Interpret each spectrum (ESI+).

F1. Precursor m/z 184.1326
184.1327(100%) [precursor]  156.1379(6%) [C9H18NO+ (loss of CO)]  142.0858(10%) [C7H12NO2+ (loss of C3H6)]  140.1429(16%) [C9H18N+ (loss of CO2)]  140.1066(8%) [C8H14NO+ (loss of C2H4O)]  123.1164(28%) [C9H15+ (loss of CH3NO2)]  121.1010(3%) [C9H13+ (loss of CH5NO2)]  114.1274(22%) [C7H16N+ (loss of C3H2O2)]  98.0962(11%) [C6H12N+ (loss of C4H6O2)]  97.1009(71%) [C7H13+ (loss of C3H5NO2)]  95.0853(3%) [C7H11+ (loss of C3H7NO2)]  88.0391(4%) [C3H6NO2+ (loss of C7H12)]  81.0698(21%) [C6H9+ (loss of C4H9NO2)]
ID: The ion is C10H18NO2+. Estimated probability 1.00. Eluted at 165 s.

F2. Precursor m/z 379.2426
317.2060(52%) [C15H29N2O5+ (loss of C2H6O2)]  273.1799(100%) [C13H25N2O4+ (loss of C4H10O3)]  255.1695(64%)  229.1902(16%) [C12H25N2O2+ (loss of C5H10O5)]  229.1548(9%) [C11H21N2O3+ (loss of C6H14O4)]  212.1637(5%) [C12H22NO2+ (loss of C5H13NO5)]  211.1435(5%)  185.1643(16%) [C10H21N2O+ (loss of C7H14O6)]  168.1379(78%) [C10H18NO+]  126.1273(5%) [C8H16N+]  126.0910(7%) [C7H12NO+]  112.0753(8%) [C6H10NO+]  107.0700(56%) [C4H11O3+]  98.0962(17%) [C6H12N+]  89.0595(29%) [C4H9O2+]  88.0391(11%) [C3H6NO2+]
ID: C17H35N2O7+; most likely C17H34N2O7 as [M+H]+. No structure assigned. Likely class: Carboxylic acids and derivatives. Estimated probability 0.95. Eluted at 167 s.

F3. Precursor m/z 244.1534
227.1274(33%) [C12H19O4+ (loss of NH3)]  165.0907(49%) [C10H13O2+ (loss of C2H9NO2)]  139.0750(7%) [C8H11O2+ (loss of C4H11NO2)]  133.0856(15%) [C6H13O3+ (loss of C6H9NO)]  121.0645(100%) [C8H9O+ (loss of C4H13NO3)]  93.0697(16%) [C7H9+ (loss of C5H13NO4)]  89.0595(33%) [C4H9O2+ (loss of C8H13NO2)]
ID: The ion is C12H22NO4+. Estimated probability 0.99. Eluted at 168 s.

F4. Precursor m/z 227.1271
165.0907(17%) [C10H13O2+ (loss of C2H6O2)]  149.0707(9%)  133.0856(4%) [C6H13O3+ (loss of C6H6O)]  121.0645(100%) [C8H9O+ (loss of C4H10O3)]  103.0540(4%) [C8H7+ (loss of C4H12O4)]  95.0489(5%) [C6H7O+ (loss of C6H12O3)]  93.0697(27%) [C7H9+ (loss of C5H10O4)]  91.0540(7%) [C7H7+ (loss of C5H12O4)]  89.0596(23%) [C4H9O2+ (loss of C8H10O2)]
ID: The ion is C12H19O4+. Estimated probability 1.00. Eluted at 168 s.

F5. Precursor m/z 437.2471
375.2119(9%) [C17H31N2O7+ (loss of C2H6O2)]  357.2013(7%) [C17H29N2O6+ (loss of C2H8O3)]  317.2061(50%) [C15H29N2O5+ (loss of C4H8O4)]  285.1803(5%) [C14H25N2O4+ (loss of C5H12O5)]  273.1799(43%) [C13H25N2O4+ (loss of C6H12O5)]  255.1695(73%) [C13H23N2O3+ (loss of C6H14O6)]  229.1901(9%) [C12H25N2O2+]  229.1548(4%) [C11H21N2O3+]  212.1642(4%) [C12H22NO2+]  185.1641(6%) [C10H21N2O+]  168.1378(26%) [C10H18NO+]  147.0647(100%) [C6H11O4+]  120.0806(4%) [C8H10N+]  117.0542(4%) [C5H9O3+]  98.0962(7%) [C6H12N+]  89.0595(4%) [C4H9O2+]  88.0391(13%) [C3H6NO2+]  75.0441(6%) [C3H7O2+]
ID: C19H37N2O9+; most likely C19H36N2O9 as [M+H]+. No structure assigned. Likely class: Carboxylic acids and derivatives. Estimated probability 0.94. Eluted at 170 s.

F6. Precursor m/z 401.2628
401.2638(100%) [precursor]  321.2164(3%) [C18H29N2O3+ (loss of C2H8O3)]  293.2216(6%) [C17H29N2O2+ (loss of C3H8O4)]  247.2009(23%) [C12H27N2O3+ (loss of C8H10O3)]  229.1906(16%) [C12H25N2O2+ (loss of C8H12O4)]  212.1641(6%) [C12H22NO2+ (loss of C8H15NO4)]  199.0959(64%) [C10H15O4+]  185.1644(31%) [C10H21N2O+]  171.1011(3%) [C9H15O3+]  168.1379(9%) [C10H18NO+]  163.0750(5%) [C10H11O2+]  159.1854(3%) [C9H23N2+]  155.0699(4%) [C8H11O3+]  142.1587(18%) [C9H20N+]  127.0750(22%) [C7H11O2+]  118.0495(4%) [C4H8NO3+]  113.0594(15%) [C6H9O2+]  109.0645(9%) [C7H9O+]  89.0596(3%) [C4H9O2+]  88.0392(3%) [C3H6NO2+]  87.0439(5%) [C4H7O2+]  81.0698(6%) [C6H9+]
ID: C20H37N2O6+; most likely C20H36N2O6 as [M+H]+. No structure assigned. Estimated probability 0.90. Eluted at 170 s.

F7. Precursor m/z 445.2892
445.2909(100%) [precursor]  427.2819(2%)  383.2528(2%) [C20H35N2O5+ (loss of C2H6O2)]  365.2413(3%) [C20H33N2O4+ (loss of C2H8O3)]  321.2160(5%)  293.2209(5%) [C17H29N2O2+ (loss of C5H12O5)]  243.1220(42%) [C12H19O5+]  229.1906(20%) [C12H25N2O2+]  212.1639(10%) [C12H22NO2+]  199.0959(32%) [C10H15O4+]  185.1643(18%) [C10H21N2O+]  181.0854(4%) [C10H13O3+]  171.1012(18%) [C9H15O3+]  168.1380(2%) [C10H18NO+]  155.0702(2%) [C8H11O3+]  153.0906(3%) [C9H13O2+]  142.1586(20%) [C9H20N+]  127.0750(46%) [C7H11O2+]  113.0594(15%) [C6H9O2+]  109.0645(14%) [C7H9O+]  88.0391(4%) [C3H6NO2+]  81.0698(10%) [C6H9+]
ID: C22H41N2O7+; most likely C22H40N2O7 as [M+H]+. No structure assigned. Estimated probability 0.96. Eluted at 172 s.

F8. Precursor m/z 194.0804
194.0807(9%) [precursor]  166.0494(87%) [C8H8NO3+ (loss of C2H4)]  148.0388(36%) [C8H6NO2+ (loss of C2H6O)]  135.0436(8%) [C8H7O2+ (loss of C2H5NO)]  122.0597(100%) [C7H8NO+ (loss of C3H4O2)]  104.0492(8%) [C7H6N+ (loss of C3H6O3)]  95.0489(9%) [C6H7O+ (loss of C4H5NO2)]  94.0649(25%) [C6H8N+ (loss of C4H4O3)]
ID: C10H12NO3+; most likely C10H11NO3 as [M+H]+. No structure assigned. Estimated probability 0.93. Eluted at 175 s.

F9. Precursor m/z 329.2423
329.2425(53%) [precursor]  229.1905(5%) [C12H25N2O2+ (loss of C5H8O2)]  185.1643(23%) [C10H21N2O+ (loss of C7H12O3)]  142.1586(8%) [C9H20N+ (loss of C8H13NO4)]  127.0750(100%) [C7H11O2+]  103.0751(4%) [C5H11O2+]
ID: Tentative composition C17H33N2O4+. Estimated probability 0.85. Eluted at 175 s.

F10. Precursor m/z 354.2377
327.2267(34%) [C17H31N2O4+ (loss of HCN)]  197.1642(18%) [C11H21N2O+ (loss of C7H11NO3)]  154.1585(4%) [C10H20N+]  113.0594(100%) [C6H9O2+]
ID: C18H32N3O4+; most likely C18H31N3O4 as [M+H]+. No structure assigned. Estimated probability 0.90. Eluted at 180 s.

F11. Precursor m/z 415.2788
415.2797(100%) [precursor]  335.2308(2%) [C19H31N2O3+ (loss of C2H8O3)]  307.2363(3%) [C18H31N2O2+ (loss of C3H8O4)]  247.2010(36%) [C12H27N2O3+ (loss of C9H12O3)]  229.1906(21%) [C12H25N2O2+ (loss of C9H14O4)]  213.1118(39%) [C11H17O4+]  212.1639(7%) [C12H22NO2+]  185.1643(33%) [C10H21N2O+]  185.1174(3%) [C10H17O3+]  169.0856(4%) [C9H13O3+]  168.1379(10%) [C10H18NO+]  159.1851(4%) [C9H23N2+]  151.0751(14%) [C9H11O2+]  142.1587(23%) [C9H20N+]  141.0907(15%) [C8H13O2+]  123.0801(20%) [C8H11O+]  118.0495(6%) [C4H8NO3+]  113.0594(10%) [C6H9O2+]  109.0645(3%) [C7H9O+]  95.0853(15%) [C7H11+]  88.0392(4%) [C3H6NO2+]  86.0961(3%) [C5H12N+]
ID: C21H39N2O6+; most likely C21H38N2O6 as [M+H]+. No structure assigned. Estimated probability 0.83. Eluted at 182 s.

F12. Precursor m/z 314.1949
314.1919(8%) [precursor]  296.1836(12%)  279.1580(36%) [C16H23O4+ (loss of H2O + NH3)]  250.1431(12%) [C14H20NO3+ (loss of C2H8O2)]  222.1481(7%) [C13H20NO2+ (loss of C3H8O3)]  155.1063(13%) [C9H15O2+ (loss of C7H13NO3)]  137.0956(6%) [C9H13O+ (loss of C7H15NO4)]  132.1015(22%) [C6H14NO2+ (loss of C10H14O3)]  113.0594(100%) [C6H9O2+]  109.1009(16%) [C8H13+]  86.0963(7%) [C5H12N+]
ID: The ion is C16H28NO5+. Estimated probability 0.98. Eluted at 182 s.

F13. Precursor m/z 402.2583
402.2592(34%) [precursor]  385.2323(9%) [C19H33N2O6+ (loss of NH3)]  315.2267(15%) [C16H31N2O4+ (loss of C3H5NO2)]  272.1960(7%) [C13H26N3O3+ (loss of C6H10O3)]  255.1695(10%) [C13H23N2O3+ (loss of C6H13NO3)]  185.1643(8%) [C10H21N2O+]  113.0594(100%) [C6H9O2+]
ID: The ion is C19H36N3O6+. Likely class: Carboxylic acids and derivatives. Estimated probability 0.96. Eluted at 185 s.

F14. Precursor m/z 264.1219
264.1223(16%) [precursor]  206.0807(10%) [C11H12NO3+ (loss of C3H6O)]  180.1014(100%) [C10H14NO2+ (loss of C4H4O2)]  152.0702(39%) [C8H10NO2+ (loss of C6H8O2)]  134.0596(9%) [C8H8NO+ (loss of C6H10O3)]  108.0805(5%) [C7H10N+ (loss of C7H8O4)]
ID: C14H18NO4+; most likely C14H17NO4 as [M+H]+. No structure assigned. Estimated probability 1.00. Eluted at 188 s.
Possible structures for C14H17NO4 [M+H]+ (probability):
CCOC(=O)c1ccc(N(C)C(=O)CC(C)=O)cc1 (in silico) (0.13)
none of these (0.87)

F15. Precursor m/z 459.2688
317.2061(100%) [C15H29N2O5+ (loss of C7H10O3)]  273.1798(11%) [C13H25N2O4+ (loss of C9H14O4)]  255.1695(61%) [C13H23N2O3+]  229.1904(9%) [C12H25N2O2+]  212.1638(8%) [C12H22NO2+]  187.0959(4%) [C9H15O4+]  169.0856(45%) [C9H13O3+]  168.1379(11%) [C10H18NO+]  97.0646(22%) [C6H9O+]  88.0391(19%) [C3H6NO2+]
ID: C22H39N2O8+; most likely C22H38N2O8 as [M+H]+. No structure assigned. Estimated probability 0.95. Eluted at 190 s.

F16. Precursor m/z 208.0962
208.0963(74%) [precursor]  180.0651(28%) [C9H10NO3+ (loss of C2H4)]  162.0546(11%) [C9H8NO2+ (loss of C2H6O)]  136.0754(100%) [C8H10NO+ (loss of C3H4O2)]  108.0805(6%) [C7H10N+ (loss of C4H4O3)]  95.0489(10%) [C6H7O+ (loss of C5H7NO2)]  84.9596(4%)
ID: C11H14NO3+; most likely C11H13NO3 as [M+H]+. No structure assigned. Estimated probability 0.74. Eluted at 192 s.
Possible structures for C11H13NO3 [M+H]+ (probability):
ethyl 4-[formyl(methyl)amino]benzoate, CCOC(=O)c1ccc(N(C)C=O)cc1 (0.29)
ethyl N-(4-formylphenyl)-N-methylcarbamate, CCOC(=O)N(C)c1ccc(C=O)cc1 (0.04)
none of these (0.67)

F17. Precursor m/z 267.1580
249.1862(9%)  204.1093(9%)  192.1097(59%)  191.1060(18%) [C12H15O2+ (loss of C3H8O2)]  169.0857(14%) [C9H13O3+ (loss of C6H10O)]  161.0958(29%) [C11H13O+ (loss of C4H10O3)]  153.1019(90%)  137.0958(10%) [C9H13O+ (loss of C6H10O3)]  135.0801(100%) [C9H11O+ (loss of C6H12O3)]  133.1003(10%) [C10H13+ (loss of C5H10O4)]  133.0856(56%)  133.0645(9%) [C9H9O+ (loss of C6H14O3)]  123.1167(12%) [C9H15+ (loss of C6H8O4)]  123.0802(22%) [C8H11O+ (loss of C7H12O3)]  121.1009(17%) [C9H13+ (loss of C6H10O4)]  109.1010(19%) [C8H13+ (loss of C7H10O4)]  109.0646(18%) [C7H9O+ (loss of C8H14O3)]  107.0489(14%) [C7H7O+ (loss of C8H16O3)]  105.0699(9%) [C8H9+ (loss of C7H14O4)]  95.0852(11%) [C7H11+ (loss of C8H12O4)]  89.0596(70%)  81.0698(13%) [C6H9+ (loss of C9H14O4)]
ID: C15H23O4+; most likely C15H22O4 as [M+H]+. No structure assigned. Estimated probability 0.93. Eluted at 194 s.

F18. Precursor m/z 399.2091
399.2095(100%) [precursor]  339.1885(22%) [C15H28N2NaO5+ (loss of C2H4O2)]  313.1721(11%) [C13H26N2NaO5+ (loss of C4H6O2)]  311.1929(1%) [C14H28N2NaO4+ (loss of C3H4O3)]  269.1828(7%) [C12H26N2NaO3+ (loss of C5H6O4)]  113.0594(5%) [C6H9O2+]
ID: C17H32N2NaO7+; most likely C17H32N2O7 as [M+Na]+. No structure assigned. Likely class: Carboxylic acids and derivatives. Estimated probability 0.92. Eluted at 194 s.

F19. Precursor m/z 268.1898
268.1904(56%) [precursor]  250.1795(32%) [C15H24NO2+ (loss of H2O)]  241.1431(12%)  223.1320(4%) [C13H19O3+ (loss of C2H7N)]  195.1375(100%) [C12H19O2+ (loss of C3H7NO)]  193.0855(18%)  177.1271(19%) [C12H17O+ (loss of C3H9NO2)]  151.1479(8%) [C11H19+ (loss of C4H7NO3)]  149.1322(5%) [C11H17+ (loss of C4H9NO3)]  139.0750(92%) [C8H11O2+ (loss of C7H15NO)]  111.0802(35%) [C7H11O+ (loss of C8H15NO2)]
ID: The ion is C15H26NO3+. Estimated probability 0.99. Eluted at 195 s.

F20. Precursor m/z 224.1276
224.1275(100%) [precursor]  206.1169(18%) [C12H16NO2+ (loss of H2O)]  196.0961(9%) [C10H14NO3+ (loss of C2H4)]  180.1013(4%) [C10H14NO2+ (loss of C2H4O)]  179.0934(8%) [C10H13NO2+•]  178.0857(45%) [C10H12NO2+ (loss of C2H6O)]  162.1273(3%) [C11H16N+ (loss of CH2O3)]  160.0751(2%)  152.1064(2%) [C9H14NO+ (loss of C3H4O2)]  152.0702(4%) [C8H10NO2+ (loss of C4H8O)]  151.0987(5%) [C9H13NO+•]  151.0624(2%)  135.1037(3%)  134.0959(8%) [C9H12N+ (loss of C3H6O3)]  134.0596(3%)  133.0881(13%)  132.0803(4%) [C9H10N+ (loss of C3H8O3)]  120.0804(13%) [C8H10N+ (loss of C4H8O3)]  108.0804(3%) [C7H10N+ (loss of C5H8O3)]
ID: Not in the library, but it fragments like 2-(N-Ethyl-m-toluidino)ethanol (CCN(CCO)c1cccc(C)c1) offset by +43.9898 = +CO2. Likely C12H17NO3, observed as [M+H]+. The formula is firmer than the structure. Eluted at 196 s.

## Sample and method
Source: Homo sapiens
Acquired on: Q Exactive
Study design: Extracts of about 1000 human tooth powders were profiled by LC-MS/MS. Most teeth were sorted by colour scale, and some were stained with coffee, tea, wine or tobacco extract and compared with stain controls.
Sample metadata: method: C18 reverse phase, ESI positive, Q Exactive; material: tooth powder; clinical group: no disease reported; extract: methanol-water (1:1)
Project: phase2 1000 teeth
Accession: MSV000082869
